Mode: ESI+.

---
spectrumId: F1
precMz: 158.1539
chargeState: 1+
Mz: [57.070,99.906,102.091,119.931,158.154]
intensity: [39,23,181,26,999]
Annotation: Ion C9H20NO+, likely [M+H]+ of C9H19NO; structure open. Confidence 0.93. tR 10.2 min.
Peaks: 57.070 = C4H9+ | 102.091 = C5H12NO+ | 158.154 = precursor
Ranked candidates for C9H19NO [M+H]+: N,N-dibutylformamide, CCCCN(C=O)CCCC 30% | N-tert-butyl-2,2-dimethylpropanamide, CC(C)(C)NC(=O)C(C)(C)C 6% | other 64%

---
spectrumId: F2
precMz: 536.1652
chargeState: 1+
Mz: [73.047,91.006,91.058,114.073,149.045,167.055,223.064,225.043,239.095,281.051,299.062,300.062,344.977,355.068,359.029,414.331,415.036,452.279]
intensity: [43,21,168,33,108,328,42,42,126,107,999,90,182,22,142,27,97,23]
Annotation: No annotation. tR 11.1 min.

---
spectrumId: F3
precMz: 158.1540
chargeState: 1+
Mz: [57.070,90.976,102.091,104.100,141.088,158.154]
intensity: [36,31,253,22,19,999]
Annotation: Ion C9H20NO+, likely [M+H]+ of C9H19NO; structure open. Confidence 0.90. tR 11.2 min.
Peaks: 57.070 = C4H9+ | 102.091 = C5H12NO+ | 158.154 = precursor
Ranked candidates for C9H19NO [M+H]+: N,N-dibutylformamide, CCCCN(C=O)CCCC 37% | N-tert-butyl-2,2-dimethylpropanamide, CC(C)(C)NC(=O)C(C)(C)C 6% | N-butyl-N-(2-methylpropyl)formamide, CCCCN(C=O)CC(C)C 3% | other 54%

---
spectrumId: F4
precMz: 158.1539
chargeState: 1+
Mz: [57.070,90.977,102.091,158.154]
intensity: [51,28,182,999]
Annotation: Ion C9H20NO+, likely [M+H]+ of C9H19NO; structure open. Confidence 0.97. tR 11.1 min.
Peaks: 57.070 = C4H9+ | 102.091 = C5H12NO+ | 158.154 = precursor

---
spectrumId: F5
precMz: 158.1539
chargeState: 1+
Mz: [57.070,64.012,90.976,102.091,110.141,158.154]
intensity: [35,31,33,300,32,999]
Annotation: Ion C9H20NO+, likely [M+H]+ of C9H19NO; structure open. Confidence 0.91. tR 11.5 min.
Peaks: 57.070 = C4H9+ | 102.091 = C5H12NO+ | 158.154 = precursor
Ranked candidates for C9H19NO [M+H]+: N,N-dibutylformamide, CCCCN(C=O)CCCC 43% | N-tert-butyl-2,2-dimethylpropanamide, CC(C)(C)NC(=O)C(C)(C)C 6% | N-butyl-N-(2-methylpropyl)formamide, CCCCN(C=O)CC(C)C 3% | other 48%

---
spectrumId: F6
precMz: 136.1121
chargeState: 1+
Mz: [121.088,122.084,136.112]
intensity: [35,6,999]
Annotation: The ion is C9H14N+. Confidence 1.00. tR 8.9 min.
Peaks: 121.088 = C8H11N+• | 136.112 = precursor

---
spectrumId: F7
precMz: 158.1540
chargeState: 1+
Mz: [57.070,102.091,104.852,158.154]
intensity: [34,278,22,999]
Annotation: Ion C9H20NO+, likely [M+H]+ of C9H19NO; structure open. Confidence 0.90. tR 9.6 min.
Peaks: 57.070 = C4H9+ | 102.091 = C5H12NO+ | 158.154 = precursor
Ranked candidates for C9H19NO [M+H]+: N-tert-butyl-2,2-dimethylpropanamide, CC(C)(C)NC(=O)C(C)(C)C 12% | 1-(tert-butylamino)pentan-2-one, CCCC(=O)CNC(C)(C)C 5% | 3-(tert-butylamino)pentan-2-one, CCC(NC(C)(C)C)C(C)=O 4% | other 79%

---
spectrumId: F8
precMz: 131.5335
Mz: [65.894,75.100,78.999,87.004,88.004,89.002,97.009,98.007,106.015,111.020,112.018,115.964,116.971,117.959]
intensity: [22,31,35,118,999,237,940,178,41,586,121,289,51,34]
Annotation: No confident match or formula. tR 10.0 min.

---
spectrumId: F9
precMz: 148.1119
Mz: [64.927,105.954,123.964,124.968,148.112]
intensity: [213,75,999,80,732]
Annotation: No confident match or formula. tR 10.5 min.

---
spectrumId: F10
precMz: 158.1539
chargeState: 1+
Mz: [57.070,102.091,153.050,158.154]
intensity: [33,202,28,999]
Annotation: Ion C9H20NO+, likely [M+H]+ of C9H19NO; structure open. Confidence 0.91. tR 9.7 min.
Peaks: 57.070 = C4H9+ | 102.091 = C5H12NO+ | 158.154 = precursor
Ranked candidates for C9H19NO [M+H]+: N-tert-butyl-2,2-dimethylpropanamide, CC(C)(C)NC(=O)C(C)(C)C 12% | N,N-dibutylformamide, CCCCN(C=O)CCCC 6% | 3-(tert-butylamino)pentan-2-one, CCC(NC(C)(C)C)C(C)=O 5% | other 77%

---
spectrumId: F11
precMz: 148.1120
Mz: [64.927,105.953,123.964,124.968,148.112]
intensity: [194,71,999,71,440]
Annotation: No confident match or formula. tR 10.9 min.

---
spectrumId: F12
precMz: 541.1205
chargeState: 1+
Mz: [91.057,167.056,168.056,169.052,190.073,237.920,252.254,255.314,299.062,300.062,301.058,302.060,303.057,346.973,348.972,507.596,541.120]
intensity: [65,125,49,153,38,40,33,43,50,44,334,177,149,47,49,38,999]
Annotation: No confident match or formula. tR 10.7 min.

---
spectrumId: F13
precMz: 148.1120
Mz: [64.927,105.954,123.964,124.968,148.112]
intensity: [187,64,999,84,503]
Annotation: No confident match or formula. tR 11.4 min.

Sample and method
Species named by the depositors: Mammalia
MS platform: Q Exactive
Study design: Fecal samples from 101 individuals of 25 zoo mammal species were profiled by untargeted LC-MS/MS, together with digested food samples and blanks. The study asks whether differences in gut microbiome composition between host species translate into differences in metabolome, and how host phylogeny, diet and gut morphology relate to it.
Material: in vitro digested food
Extract: 50% methanol
Method: LC-MS/MS, Q Exactive, DDA
Study: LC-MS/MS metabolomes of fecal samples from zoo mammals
